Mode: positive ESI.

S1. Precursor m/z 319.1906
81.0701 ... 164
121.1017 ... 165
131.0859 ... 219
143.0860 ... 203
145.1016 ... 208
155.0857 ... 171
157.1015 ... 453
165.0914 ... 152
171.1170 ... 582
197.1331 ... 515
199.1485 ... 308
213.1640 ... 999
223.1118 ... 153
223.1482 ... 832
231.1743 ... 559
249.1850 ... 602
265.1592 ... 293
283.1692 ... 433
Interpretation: The ion is C19H27O4+. It comes off at 239 s.
Annotated peaks: 283.1692: C19H23O2+ loss of 2 H2O; 265.1592: C19H21O+ loss of 3 H2O; 249.1850: C16H25O2+ loss of C3H2O2; 231.1743: C16H23O+ loss of C3H4O3; 223.1482: C17H19+ loss of C2H8O4; 223.1118: C16H15O+ loss of C3H12O3; 213.1640: C16H21+; 199.1485: C15H19+; 197.1331: C15H17+; 171.1170: C13H15+; 165.0914: C10H13O2+; 157.1015: C12H13+; 155.0857: C12H11+; 145.1016: C11H13+; 143.0860: C11H11+; 131.0859: C10H11+; 121.1017: C9H13+; 81.0701: C6H9+

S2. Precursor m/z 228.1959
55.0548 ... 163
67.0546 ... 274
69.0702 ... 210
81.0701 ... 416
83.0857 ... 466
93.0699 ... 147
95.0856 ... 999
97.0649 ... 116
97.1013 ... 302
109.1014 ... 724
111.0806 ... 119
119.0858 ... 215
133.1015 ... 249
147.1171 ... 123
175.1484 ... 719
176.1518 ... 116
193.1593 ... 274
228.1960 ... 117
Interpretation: The ion is C13H26NO2+. Class: Fatty Acyls. It comes off at 240 s.
Annotated peaks: 228.1960: C13H26NO2+ precursor; 193.1593: C13H21O+ loss of H2O + NH3; 175.1484: C13H19+ loss of 2 H2O + NH3; 147.1171: C11H15+ loss of C2H11NO2; 133.1015: C10H13+ loss of C3H13NO2; 119.0858: C9H11+; 111.0806: C7H11O+; 109.1014: C8H13+; 97.1013: C7H13+; 97.0649: C6H9O+; 95.0856: C7H11+; 93.0699: C7H9+; 83.0857: C6H11+; 81.0701: C6H9+; 69.0702: C5H9+; 67.0546: C5H7+; 55.0548: C4H7+

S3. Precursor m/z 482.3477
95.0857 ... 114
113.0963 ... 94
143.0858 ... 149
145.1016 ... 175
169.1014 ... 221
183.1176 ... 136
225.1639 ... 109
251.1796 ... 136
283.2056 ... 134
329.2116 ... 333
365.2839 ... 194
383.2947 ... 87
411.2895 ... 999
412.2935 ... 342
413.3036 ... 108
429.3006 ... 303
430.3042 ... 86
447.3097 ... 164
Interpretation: Ion C27H48NO6+, likely [M+NH4]+ of C27H44O6; structure open. Class: Steroids and steroid derivatives. It comes off at 256 s.
Annotated peaks: 429.3006: C27H41O4+ loss of 2 H2O + NH3; 411.2895: C27H39O3+ loss of H9NO3; 383.2947: C26H39O2+ loss of CH9NO4; 365.2839: C26H37O+; 251.1796: C19H23+; 225.1639: C17H21+; 183.1176: C14H15+; 169.1014: C13H13+; 145.1016: C11H13+; 143.0858: C11H11+; 113.0963: C7H13O+; 95.0857: C7H11+
Structure candidates for C27H44O6 [M+NH4]+, most likely first: Ecdysone, CC(C(O)CCC(C)(C)O)C1CCC2(O)C3=CC(=O)C4CC(O)C(O)CC4(C)C3CCC12C: 0.15; Ponasterone A, CC(C)CCC(O)C(C)(O)C1CCC2(O)C3=CC(=O)C4CC(O)C(O)CC4(C)C3CCC12C: 0.08; CC(=CCCC(C)C1CCC2C3C(O)CC4CC(O)CC(O)C4(C)C3CC(O)C12C)C(=O)O: 0.03; other: 0.74

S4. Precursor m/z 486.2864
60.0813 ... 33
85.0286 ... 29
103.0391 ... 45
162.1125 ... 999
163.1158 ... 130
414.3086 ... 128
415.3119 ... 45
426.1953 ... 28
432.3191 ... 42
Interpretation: Not annotated. It comes off at 260 s.

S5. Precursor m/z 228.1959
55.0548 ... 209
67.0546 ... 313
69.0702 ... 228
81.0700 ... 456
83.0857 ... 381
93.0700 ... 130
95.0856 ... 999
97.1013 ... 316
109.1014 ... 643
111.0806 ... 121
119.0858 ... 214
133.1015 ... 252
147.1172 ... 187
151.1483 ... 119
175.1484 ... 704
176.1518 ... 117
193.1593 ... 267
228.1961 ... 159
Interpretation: The ion is C13H26NO2+. Class: Fatty Acyls. It comes off at 262 s.
Annotated peaks: 228.1961: C13H26NO2+ precursor; 193.1593: C13H21O+ loss of H2O + NH3; 175.1484: C13H19+ loss of 2 H2O + NH3; 151.1483: C11H19+ loss of C2H7NO2; 147.1172: C11H15+ loss of C2H11NO2; 133.1015: C10H13+ loss of C3H13NO2; 119.0858: C9H11+; 111.0806: C7H11O+; 109.1014: C8H13+; 97.1013: C7H13+; 95.0856: C7H11+; 93.0700: C7H9+; 83.0857: C6H11+; 81.0700: C6H9+; 69.0702: C5H9+; 67.0546: C5H7+; 55.0548: C4H7+

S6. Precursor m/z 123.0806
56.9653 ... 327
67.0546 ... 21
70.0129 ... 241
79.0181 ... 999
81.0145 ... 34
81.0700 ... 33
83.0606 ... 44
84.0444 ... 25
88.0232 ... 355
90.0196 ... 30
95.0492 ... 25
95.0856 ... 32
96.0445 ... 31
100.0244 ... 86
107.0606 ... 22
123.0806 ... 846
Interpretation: Ion C8H11O+, likely [M+H]+ of C8H10O; structure open. It comes off at 267 s.
Annotated peaks: 123.0806: C8H11O+ precursor; 79.0181: C5H3O+ loss of C3H8

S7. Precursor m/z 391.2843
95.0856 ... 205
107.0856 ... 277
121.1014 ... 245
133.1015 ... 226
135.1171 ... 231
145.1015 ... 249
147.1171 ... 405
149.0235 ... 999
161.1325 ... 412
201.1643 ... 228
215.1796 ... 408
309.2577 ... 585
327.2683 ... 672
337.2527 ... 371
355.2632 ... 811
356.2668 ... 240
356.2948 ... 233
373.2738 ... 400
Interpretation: The ion is C24H39O4+. It comes off at 269 s.
Annotated peaks: 373.2738: C24H37O3+ loss of H2O; 355.2632: C24H35O2+ loss of 2 H2O; 337.2527: C24H33O+ loss of 3 H2O; 327.2683: C23H35O+ loss of CH2O2 + H2O; 309.2577: C23H33+ loss of CH6O4; 215.1796: C16H23+; 201.1643: C15H21+; 161.1325: C12H17+; 149.0235: C8H5O3+; 147.1171: C11H15+; 145.1015: C11H13+; 135.1171: C10H15+; 133.1015: C10H13+; 121.1014: C9H13+; 107.0856: C8H11+; 95.0856: C7H11+

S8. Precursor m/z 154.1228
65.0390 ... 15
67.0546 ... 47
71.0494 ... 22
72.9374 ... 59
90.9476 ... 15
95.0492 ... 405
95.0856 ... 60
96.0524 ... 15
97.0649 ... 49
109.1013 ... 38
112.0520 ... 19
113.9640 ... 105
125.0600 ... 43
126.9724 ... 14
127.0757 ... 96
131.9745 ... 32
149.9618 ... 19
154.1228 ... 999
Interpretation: The ion is C9H16NO+. It comes off at 272 s.
Annotated peaks: 154.1228: C9H16NO+ precursor; 109.1013: C8H13+ loss of CH3NO; 97.0649: C6H9O+ loss of C3H7N; 95.0856: C7H11+ loss of C2H5NO; 95.0492: C6H7O+ loss of C3H9N; 71.0494: C4H7O+ loss of C5H9N; 67.0546: C5H7+ loss of C4H9NO

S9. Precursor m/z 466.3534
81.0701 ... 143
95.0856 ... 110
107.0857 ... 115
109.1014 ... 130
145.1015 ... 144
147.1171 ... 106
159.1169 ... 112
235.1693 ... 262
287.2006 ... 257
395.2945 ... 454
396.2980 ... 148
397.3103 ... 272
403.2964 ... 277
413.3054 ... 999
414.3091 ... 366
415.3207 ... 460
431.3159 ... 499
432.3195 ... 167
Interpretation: Ion C27H48NO5+, likely [M+NH4]+ of C27H44O5; structure open. Class: Steroids and steroid derivatives. It comes off at 272 s.
Annotated peaks: 431.3159: C27H43O4+ loss of H2O + NH3; 413.3054: C27H41O3+ loss of 2 H2O + NH3; 395.2945: C27H39O2+ loss of H9NO3; 235.1693: C15H23O2+; 159.1169: C12H15+; 147.1171: C11H15+; 145.1015: C11H13+; 109.1014: C8H13+; 107.0857: C8H11+; 95.0856: C7H11+; 81.0701: C6H9+

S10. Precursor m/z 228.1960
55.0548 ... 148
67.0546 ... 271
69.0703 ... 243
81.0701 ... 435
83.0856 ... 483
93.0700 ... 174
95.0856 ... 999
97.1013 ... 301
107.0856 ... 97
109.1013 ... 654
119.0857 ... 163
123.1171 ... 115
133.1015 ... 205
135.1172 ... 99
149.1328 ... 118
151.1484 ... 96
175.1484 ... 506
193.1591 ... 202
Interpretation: The ion is C13H26NO2+. Class: Fatty Acyls. It comes off at 273 s.
Annotated peaks: 193.1591: C13H21O+ loss of H2O + NH3; 175.1484: C13H19+ loss of 2 H2O + NH3; 151.1484: C11H19+ loss of C2H7NO2; 149.1328: C11H17+ loss of C2H9NO2; 135.1172: C10H15+ loss of C3H11NO2; 133.1015: C10H13+ loss of C3H13NO2; 123.1171: C9H15+; 119.0857: C9H11+; 109.1013: C8H13+; 107.0856: C8H11+; 97.1013: C7H13+; 95.0856: C7H11+; 93.0700: C7H9+; 83.0856: C6H11+; 81.0701: C6H9+; 69.0703: C5H9+; 67.0546: C5H7+; 55.0548: C4H7+

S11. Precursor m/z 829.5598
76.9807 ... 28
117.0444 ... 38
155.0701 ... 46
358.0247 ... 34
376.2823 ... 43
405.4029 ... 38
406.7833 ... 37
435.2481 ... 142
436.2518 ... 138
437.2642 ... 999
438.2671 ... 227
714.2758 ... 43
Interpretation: No confident match or formula. It comes off at 279 s.

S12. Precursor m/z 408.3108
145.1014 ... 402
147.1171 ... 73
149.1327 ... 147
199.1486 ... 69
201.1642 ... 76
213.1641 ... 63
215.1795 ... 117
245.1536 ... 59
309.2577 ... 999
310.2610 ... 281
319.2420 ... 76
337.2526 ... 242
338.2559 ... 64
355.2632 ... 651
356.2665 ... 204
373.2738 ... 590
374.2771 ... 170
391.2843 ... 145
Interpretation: [M+NH4]+ of C24H38O4. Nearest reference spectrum 12-Ketolithocholic acid, CC(CCC(=O)O)C1CCC2C3CCC4CC(O)CCC4(C)C3CC(=O)C12C; the fit is partial, so an isomer is as likely. Compound class: Steroids and steroid derivatives. It comes off at 280 s.
Annotated peaks: 391.2843: C24H39O4+ loss of NH3; 373.2738: C24H37O3+ loss of H2O + NH3; 355.2632: C24H35O2+ loss of 2 H2O + NH3; 337.2526: C24H33O+ loss of H9NO3; 309.2577: C23H33+ loss of CH9NO4; 215.1795: C16H23+; 213.1641: C16H21+; 201.1642: C15H21+; 199.1486: C15H19+; 149.1327: C11H17+; 147.1171: C11H15+; 145.1014: C11H13+

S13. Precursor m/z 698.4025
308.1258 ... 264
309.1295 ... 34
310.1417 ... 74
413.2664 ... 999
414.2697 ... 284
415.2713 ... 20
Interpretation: Unassigned. It comes off at 280 s.

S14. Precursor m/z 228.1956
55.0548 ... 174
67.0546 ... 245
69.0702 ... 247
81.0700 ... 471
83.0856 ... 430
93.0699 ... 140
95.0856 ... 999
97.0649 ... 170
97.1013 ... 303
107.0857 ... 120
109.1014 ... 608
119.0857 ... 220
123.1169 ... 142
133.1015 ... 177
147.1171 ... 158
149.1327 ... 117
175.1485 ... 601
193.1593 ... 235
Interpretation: The ion is C13H26NO2+. Class: Fatty Acyls. It comes off at 283 s.
Annotated peaks: 193.1593: C13H21O+ loss of H2O + NH3; 175.1485: C13H19+ loss of 2 H2O + NH3; 149.1327: C11H17+ loss of C2H9NO2; 147.1171: C11H15+ loss of C2H11NO2; 133.1015: C10H13+ loss of C3H13NO2; 123.1169: C9H15+; 119.0857: C9H11+; 109.1014: C8H13+; 107.0857: C8H11+; 97.1013: C7H13+; 97.0649: C6H9O+; 95.0856: C7H11+; 93.0699: C7H9+; 83.0856: C6H11+; 81.0700: C6H9+; 69.0702: C5H9+; 67.0546: C5H7+; 55.0548: C4H7+

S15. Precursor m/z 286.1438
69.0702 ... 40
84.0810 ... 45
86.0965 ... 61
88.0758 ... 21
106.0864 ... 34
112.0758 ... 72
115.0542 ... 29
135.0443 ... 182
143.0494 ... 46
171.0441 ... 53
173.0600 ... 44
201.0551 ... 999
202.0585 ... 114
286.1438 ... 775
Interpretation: Putatively Piperine (C17H19NO3, [M+H]+): O=C(C=CC=Cc1ccc2c(c1)OCO2)N1CCCCC1. Compound class: Alkaloids and derivatives. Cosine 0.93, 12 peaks. It comes off at 288 s.
Annotated peaks: 286.1438: C17H20NO3+ precursor; 201.0551: C12H9O3+ loss of C5H11N; 173.0600: C11H9O2+; 171.0441: C11H7O2+; 143.0494: C10H7O+; 135.0443: C8H7O2+; 115.0542: C9H7+; 112.0758: C6H10NO+; 86.0965: C5H12N+; 84.0810: C5H10N+ tetrahydropyridinium (piperidine type); 69.0702: C5H9+

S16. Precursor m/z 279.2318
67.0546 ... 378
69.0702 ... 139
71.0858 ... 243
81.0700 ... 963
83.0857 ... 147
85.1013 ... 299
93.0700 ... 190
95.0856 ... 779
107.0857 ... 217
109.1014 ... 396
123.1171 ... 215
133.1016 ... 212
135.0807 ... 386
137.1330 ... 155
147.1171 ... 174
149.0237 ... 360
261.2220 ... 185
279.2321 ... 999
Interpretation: The ion is C18H31O2+. Possibly formed in the source. It comes off at 290 s.
Annotated peaks: 279.2321: C18H31O2+ precursor; 261.2220: C18H29O+ loss of H2O; 147.1171: C11H15+; 137.1330: C10H17+; 135.0807: C9H11O+; 133.1016: C10H13+; 123.1171: C9H15+; 109.1014: C8H13+; 107.0857: C8H11+; 95.0856: C7H11+; 93.0700: C7H9+; 85.1013: C6H13+; 83.0857: C6H11+; 81.0700: C6H9+; 71.0858: C5H11+; 69.0702: C5H9+; 67.0546: C5H7+

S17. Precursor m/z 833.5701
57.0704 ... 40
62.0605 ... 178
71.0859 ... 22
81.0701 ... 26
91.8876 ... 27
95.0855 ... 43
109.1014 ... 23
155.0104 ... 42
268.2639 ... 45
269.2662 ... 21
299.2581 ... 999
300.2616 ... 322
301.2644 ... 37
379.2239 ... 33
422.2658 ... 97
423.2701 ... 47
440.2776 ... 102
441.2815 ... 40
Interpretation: Not annotated. It comes off at 297 s.

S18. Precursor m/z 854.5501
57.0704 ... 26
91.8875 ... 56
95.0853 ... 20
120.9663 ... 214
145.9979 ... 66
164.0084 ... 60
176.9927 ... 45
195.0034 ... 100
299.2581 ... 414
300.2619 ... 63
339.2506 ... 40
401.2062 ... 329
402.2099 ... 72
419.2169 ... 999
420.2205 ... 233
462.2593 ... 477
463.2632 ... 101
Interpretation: Unassigned. It comes off at 299 s.

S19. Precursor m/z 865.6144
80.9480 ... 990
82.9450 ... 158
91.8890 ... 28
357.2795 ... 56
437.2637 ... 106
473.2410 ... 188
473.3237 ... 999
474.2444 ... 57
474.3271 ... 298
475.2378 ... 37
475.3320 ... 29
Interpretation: Unassigned. It comes off at 301 s.

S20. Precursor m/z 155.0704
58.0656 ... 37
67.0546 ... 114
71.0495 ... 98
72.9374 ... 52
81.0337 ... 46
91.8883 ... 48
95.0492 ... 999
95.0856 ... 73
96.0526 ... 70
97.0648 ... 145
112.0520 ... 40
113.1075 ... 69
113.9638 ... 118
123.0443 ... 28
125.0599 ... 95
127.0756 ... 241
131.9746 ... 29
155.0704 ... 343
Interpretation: The ion is C8H11O3+. It comes off at 302 s.
Annotated peaks: 155.0704: C8H11O3+ precursor; 127.0756: C7H11O2+ loss of CO; 125.0599: C7H9O2+ loss of CH2O; 97.0648: C6H9O+ loss of C2H2O2; 95.0492: C6H7O+ loss of C2H4O2; 81.0337: C5H5O+ loss of C3H6O2; 71.0495: C4H7O+ loss of C4H4O2; 67.0546: C5H7+ loss of C3H4O3

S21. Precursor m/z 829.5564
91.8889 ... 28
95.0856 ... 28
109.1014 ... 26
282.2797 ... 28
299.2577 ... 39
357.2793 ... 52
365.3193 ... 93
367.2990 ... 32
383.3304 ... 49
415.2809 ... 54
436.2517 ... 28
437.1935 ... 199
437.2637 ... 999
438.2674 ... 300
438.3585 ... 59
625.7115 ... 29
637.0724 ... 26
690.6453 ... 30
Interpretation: No annotation. It comes off at 302 s.

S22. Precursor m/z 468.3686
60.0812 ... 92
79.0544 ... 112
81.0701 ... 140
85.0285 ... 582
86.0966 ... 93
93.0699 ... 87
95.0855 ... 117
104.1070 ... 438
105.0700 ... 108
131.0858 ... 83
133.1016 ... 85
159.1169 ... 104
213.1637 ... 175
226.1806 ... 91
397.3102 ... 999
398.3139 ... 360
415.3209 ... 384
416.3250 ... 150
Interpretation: CAR 20:2;O, C27H49NO5, [M+H]+; acylcarnitine by its class-specific fragments. The places of the oxygens and of any double bond are not determined. It comes off at 308 s.
Annotated peaks: 415.3209: C27H43O3+ loss of 2 H2O + NH3; 397.3102: C27H41O2+ loss of H9NO3; 226.1806: C13H24NO2+; 213.1637: C16H21+; 159.1169: C12H15+; 133.1016: C10H13+; 131.0858: C10H11+; 105.0700: C8H9+; 104.1070: C5H14NO+; 95.0855: C7H11+; 93.0699: C7H9+; 86.0966: C5H12N+; 85.0285: C4H5O2+; 81.0701: C6H9+; 79.0544: C6H7+; 60.0812: C3H10N+

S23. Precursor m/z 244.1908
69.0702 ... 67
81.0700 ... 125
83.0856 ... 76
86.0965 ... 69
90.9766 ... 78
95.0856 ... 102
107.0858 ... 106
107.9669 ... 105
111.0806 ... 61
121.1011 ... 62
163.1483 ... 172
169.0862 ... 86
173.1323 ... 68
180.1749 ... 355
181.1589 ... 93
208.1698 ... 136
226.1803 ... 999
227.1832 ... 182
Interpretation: Ion C13H26NO3+, likely [M+H]+ of C13H25NO3; structure open. Class: Fatty Acyls. It comes off at 310 s.
Annotated peaks: 226.1803: C13H24NO2+ loss of H2O; 208.1698: C13H22NO+ loss of 2 H2O; 181.1589: C12H21O+ loss of CH5NO2; 180.1749: C12H22N+ loss of CH2O2 + H2O; 173.1323: C13H17+ loss of H9NO3; 163.1483: C12H19+ loss of CH7NO3; 121.1011: C9H13+; 111.0806: C7H11O+; 107.0858: C8H11+; 95.0856: C7H11+; 86.0965: C5H12N+; 83.0856: C6H11+; 81.0700: C6H9+; 69.0702: C5H9+
Structure candidates for C13H25NO3 [M+H]+, most likely first: 13-amino-13-oxotridecanoic acid, NC(=O)CCCCCCCCCCCC(=O)O (in silico): 0.21; other: 0.79

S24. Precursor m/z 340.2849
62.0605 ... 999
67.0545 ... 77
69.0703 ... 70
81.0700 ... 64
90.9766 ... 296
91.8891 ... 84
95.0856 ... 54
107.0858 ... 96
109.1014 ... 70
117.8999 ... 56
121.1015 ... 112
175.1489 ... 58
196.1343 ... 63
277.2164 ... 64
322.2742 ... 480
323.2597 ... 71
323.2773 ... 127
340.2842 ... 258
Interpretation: The ion is C20H38NO3+. Class: Organonitrogen compounds. It comes off at 313 s.
Annotated peaks: 340.2842: C20H38NO3+ precursor; 322.2742: C20H36NO2+ loss of H2O; 277.2164: C18H29O2+ loss of C2H9NO; 196.1343: C11H18NO2+; 175.1489: C13H19+; 121.1015: C9H13+; 109.1014: C8H13+; 107.0858: C8H11+; 95.0856: C7H11+; 81.0700: C6H9+; 69.0703: C5H9+; 67.0545: C5H7+; 62.0605: C2H8NO+

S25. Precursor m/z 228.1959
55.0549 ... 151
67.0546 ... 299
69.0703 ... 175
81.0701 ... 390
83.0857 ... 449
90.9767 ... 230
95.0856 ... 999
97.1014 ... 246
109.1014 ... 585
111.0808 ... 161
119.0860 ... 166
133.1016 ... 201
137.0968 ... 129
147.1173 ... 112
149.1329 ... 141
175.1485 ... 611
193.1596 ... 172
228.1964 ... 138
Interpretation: The ion is C13H26NO2+. It comes off at 320 s.
Annotated peaks: 228.1964: C13H26NO2+ precursor; 193.1596: C13H21O+ loss of H2O + NH3; 175.1485: C13H19+ loss of 2 H2O + NH3; 149.1329: C11H17+ loss of C2H9NO2; 147.1173: C11H15+ loss of C2H11NO2; 133.1016: C10H13+ loss of C3H13NO2; 119.0860: C9H11+; 111.0808: C7H11O+; 109.1014: C8H13+; 97.1014: C7H13+; 95.0856: C7H11+; 83.0857: C6H11+; 81.0701: C6H9+; 69.0703: C5H9+; 67.0546: C5H7+; 55.0549: C4H7+

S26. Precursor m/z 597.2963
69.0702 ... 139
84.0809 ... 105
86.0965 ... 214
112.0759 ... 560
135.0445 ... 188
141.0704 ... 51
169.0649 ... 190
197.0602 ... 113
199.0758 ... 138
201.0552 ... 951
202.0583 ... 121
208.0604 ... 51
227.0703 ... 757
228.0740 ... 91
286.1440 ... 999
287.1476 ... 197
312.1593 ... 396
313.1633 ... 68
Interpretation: Ion C36H41N2O6+, likely [M+H]+ of C36H40N2O6; structure open. It comes off at 322 s.
Annotated peaks: 312.1593: C19H22NO3+; 286.1440: C17H20NO3+; 227.0703: C14H11O3+; 208.0604: C10H10NO4+; 201.0552: C12H9O3+; 199.0758: C13H11O2+; 197.0602: C13H9O2+; 169.0649: C12H9O+; 141.0704: C11H9+; 135.0445: C8H7O2+; 112.0759: C6H10NO+; 86.0965: C5H12N+; 84.0809: C5H10N+; 69.0702: C5H9+
Structure candidates for C36H40N2O6 [M+H]+, most likely first: O=C(C=CC1C(C=Cc2ccc3c(c2)OCO3)C(C=Cc2ccc3c(c2)OCO3)C1C(=O)N1CCCCC1)N1CCCCC1: 0.10; O=C(C=CC1C(C=Cc2ccc3c(c2)OCO3)C(C=CC(=O)N2CCCCC2)C1c1ccc2c(c1)OCO2)N1CCCCC1 (in silico): 0.08; Pipercyclobutanamide B, O=C(C=CC1C(C=CC=Cc2ccc3c(c2)OCO3)C(C(=O)N2CCCCC2)C1c1ccc2c(c1)OCO2)N1CCCCC1: 0.06; other: 0.76

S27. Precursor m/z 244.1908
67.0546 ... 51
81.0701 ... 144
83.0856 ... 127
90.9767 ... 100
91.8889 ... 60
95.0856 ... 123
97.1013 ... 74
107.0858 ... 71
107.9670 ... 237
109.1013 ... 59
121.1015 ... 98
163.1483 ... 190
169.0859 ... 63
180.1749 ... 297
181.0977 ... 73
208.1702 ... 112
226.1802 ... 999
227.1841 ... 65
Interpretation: Ion C13H26NO3+, likely [M+H]+ of C13H25NO3; structure open. Class: Fatty Acyls. It comes off at 327 s.
Annotated peaks: 226.1802: C13H24NO2+ loss of H2O; 208.1702: C13H22NO+ loss of 2 H2O; 180.1749: C12H22N+ loss of CH2O2 + H2O; 163.1483: C12H19+ loss of CH7NO3; 121.1015: C9H13+; 109.1013: C8H13+; 107.0858: C8H11+; 97.1013: C7H13+; 95.0856: C7H11+; 83.0856: C6H11+; 81.0701: C6H9+; 67.0546: C5H7+
Structure candidates for C13H25NO3 [M+H]+, most likely first: 13-amino-13-oxotridecanoic acid, NC(=O)CCCCCCCCCCCC(=O)O (in silico): 0.21; other: 0.79

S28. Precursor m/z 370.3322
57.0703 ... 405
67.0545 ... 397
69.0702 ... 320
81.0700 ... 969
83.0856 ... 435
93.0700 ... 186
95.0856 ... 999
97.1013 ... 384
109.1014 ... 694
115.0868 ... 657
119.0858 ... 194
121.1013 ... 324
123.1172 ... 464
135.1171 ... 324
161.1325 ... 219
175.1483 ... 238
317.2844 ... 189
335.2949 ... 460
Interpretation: Ion C22H44NO3+, likely [M+H]+ of C22H43NO3; structure open. It comes off at 335 s.
Annotated peaks: 335.2949: C22H39O2+ loss of H2O + NH3; 317.2844: C22H37O+ loss of 2 H2O + NH3; 175.1483: C13H19+; 161.1325: C12H17+; 135.1171: C10H15+; 123.1172: C9H15+; 121.1013: C9H13+; 119.0858: C9H11+; 109.1014: C8H13+; 97.1013: C7H13+; 95.0856: C7H11+; 93.0700: C7H9+; 83.0856: C6H11+; 81.0700: C6H9+; 69.0702: C5H9+; 67.0545: C5H7+; 57.0703: C4H9+

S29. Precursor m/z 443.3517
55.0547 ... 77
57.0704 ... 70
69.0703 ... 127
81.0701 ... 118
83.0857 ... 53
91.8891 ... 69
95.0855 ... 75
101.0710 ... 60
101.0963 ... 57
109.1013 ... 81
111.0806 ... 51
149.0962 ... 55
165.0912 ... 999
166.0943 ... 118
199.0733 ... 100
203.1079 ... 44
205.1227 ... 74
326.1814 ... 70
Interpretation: The ion is C29H47O3+. Class: Prenol lipids. It comes off at 340 s.
Annotated peaks: 205.1227: C13H17O2+; 203.1079: C13H15O2+; 165.0912: C10H13O2+; 149.0962: C10H13O+; 111.0806: C7H11O+; 109.1013: C8H13+; 101.0963: C6H13O+; 95.0855: C7H11+; 83.0857: C6H11+; 81.0701: C6H9+; 69.0703: C5H9+; 57.0704: C4H9+; 55.0547: C4H7+
Structure candidates, most likely first: 13'-carboxy-alpha-tocopherol, Cc1c(C)c2c(c(C)c1O)CCC(C)(CCCC(C)CCCC(C)CCCC(C)C(=O)O)O2 as [M+H-H2O]+: 0.14; CC(C)=CCCC(C)=CCCC(C)=CCCC(C)(O)CCc1c(C)c(O)c(C)c(C)c1O as [M+H]+: 0.13; other: 0.73
